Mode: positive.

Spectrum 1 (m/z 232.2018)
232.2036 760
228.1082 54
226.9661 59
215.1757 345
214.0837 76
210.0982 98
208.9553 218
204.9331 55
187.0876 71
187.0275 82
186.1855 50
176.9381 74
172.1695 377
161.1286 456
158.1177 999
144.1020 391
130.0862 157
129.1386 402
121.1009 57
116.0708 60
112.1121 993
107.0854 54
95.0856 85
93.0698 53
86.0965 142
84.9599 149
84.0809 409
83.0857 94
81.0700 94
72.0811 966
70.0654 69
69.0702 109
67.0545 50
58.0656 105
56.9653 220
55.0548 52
Unassigned. Retention 208 s.

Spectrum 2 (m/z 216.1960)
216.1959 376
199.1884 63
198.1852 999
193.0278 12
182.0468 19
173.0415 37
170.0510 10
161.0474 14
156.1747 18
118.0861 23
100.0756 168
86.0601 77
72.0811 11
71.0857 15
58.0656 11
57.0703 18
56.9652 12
Likely formula C12H25NO2 ([M+H]+, ion C12H26NO2+). Retention 216 s.

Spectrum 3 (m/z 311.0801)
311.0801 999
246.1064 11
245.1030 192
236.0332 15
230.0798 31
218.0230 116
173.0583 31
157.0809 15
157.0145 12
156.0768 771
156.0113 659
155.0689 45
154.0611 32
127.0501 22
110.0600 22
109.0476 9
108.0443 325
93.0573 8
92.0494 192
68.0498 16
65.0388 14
Sulfadimethoxine, C12H14N4O4S, [M+H]+, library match (level 2). SMILES COc1cc(NS(=O)(=O)c2ccc(N)cc2)nc(OC)n1 Could also be Sulfadoxine (COc1ncnc(NS(=O)(=O)c2ccc(N)cc2)c1OC). Retention 215 s.

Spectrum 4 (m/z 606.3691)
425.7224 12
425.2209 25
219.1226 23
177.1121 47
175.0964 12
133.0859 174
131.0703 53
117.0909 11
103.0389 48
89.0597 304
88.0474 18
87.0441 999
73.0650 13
Likely formula C26H52O14 ([M+NH4]+, ion C26H56NO14+). Retention 201 s.
Chance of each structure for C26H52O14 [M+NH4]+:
- CC(=O)OCCOCCOCCOCCOCCOCCOCCOCCOCCOCCOCCOCCO (in silico) (0.23)
- not listed (0.77)

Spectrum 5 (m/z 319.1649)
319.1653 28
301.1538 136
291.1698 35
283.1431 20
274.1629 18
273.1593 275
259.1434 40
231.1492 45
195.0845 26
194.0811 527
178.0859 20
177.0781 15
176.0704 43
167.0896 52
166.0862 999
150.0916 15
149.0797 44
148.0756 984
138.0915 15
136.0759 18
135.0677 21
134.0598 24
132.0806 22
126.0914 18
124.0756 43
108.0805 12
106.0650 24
Ion formula C17H23N2O4+; adduct and structure open. Retention 210 s.

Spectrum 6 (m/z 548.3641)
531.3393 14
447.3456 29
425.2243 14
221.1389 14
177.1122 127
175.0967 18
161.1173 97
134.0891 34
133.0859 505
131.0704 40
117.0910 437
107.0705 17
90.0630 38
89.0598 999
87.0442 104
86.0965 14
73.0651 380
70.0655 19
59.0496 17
Likely formula C24H50O12 ([M+NH4]+, ion C24H54NO12+). Class: Organooxygen compounds. Retention 201 s.
Chance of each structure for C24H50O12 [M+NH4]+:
- CCOCCOCCOCCOCCOCCOCCOCCOCCOCCOCCOCCO (in silico) (0.20)
- CCC(O)COCCOCCOCCOCCOCCOCCOCCOCCOCCOCCO (0.03)
- not listed (0.77)

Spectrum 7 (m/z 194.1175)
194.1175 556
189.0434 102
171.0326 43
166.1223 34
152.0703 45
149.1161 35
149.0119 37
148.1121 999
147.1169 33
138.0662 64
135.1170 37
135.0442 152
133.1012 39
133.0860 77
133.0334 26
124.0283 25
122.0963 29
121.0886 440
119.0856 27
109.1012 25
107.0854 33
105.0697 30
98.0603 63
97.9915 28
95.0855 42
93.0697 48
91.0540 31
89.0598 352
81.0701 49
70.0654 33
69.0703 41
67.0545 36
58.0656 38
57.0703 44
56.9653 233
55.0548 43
Likely formula C11H15NO2 ([M+H]+, ion C11H16NO2+). Retention 207 s.
Chance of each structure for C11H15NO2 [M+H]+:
- 2-(2,6-dimethylanilino)propanoic acid, Cc1cccc(C)c1NC(C)C(=O)O (0.09)
- 2-(3,5-dimethylanilino)propanoic acid, Cc1cc(C)cc(NC(C)C(=O)O)c1 (0.05)
- not listed (0.86)

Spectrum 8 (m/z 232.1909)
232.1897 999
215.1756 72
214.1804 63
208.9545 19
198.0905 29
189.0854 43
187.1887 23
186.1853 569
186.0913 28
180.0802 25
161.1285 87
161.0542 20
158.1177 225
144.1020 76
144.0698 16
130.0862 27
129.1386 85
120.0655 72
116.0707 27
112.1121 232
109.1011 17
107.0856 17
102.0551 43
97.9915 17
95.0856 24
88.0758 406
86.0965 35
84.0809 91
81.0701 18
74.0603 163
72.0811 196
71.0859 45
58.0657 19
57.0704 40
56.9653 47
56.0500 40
Likely formula C12H25NO3 ([M+H]+, ion C12H26NO3+). Retention 204 s.
Chance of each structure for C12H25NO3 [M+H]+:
- CCCCCCCCNC(C(=O)O)C(C)O (0.21)
- CCCCCCCCN(CCO)CC(=O)O (in silico) (0.08)
- CCCCCC(CC)NC(C(=O)O)C(C)O (0.03)
- not listed (0.68)

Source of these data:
Organism: Homo sapiens
Mass spectrometer: Q Exactive
Study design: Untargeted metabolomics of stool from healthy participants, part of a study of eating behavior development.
Extract: ethanol-water (9:1)
Method: C18 RP-UHPLC, Q Exactive, positive mode
Material: stool
Clinical group: healthy
Study: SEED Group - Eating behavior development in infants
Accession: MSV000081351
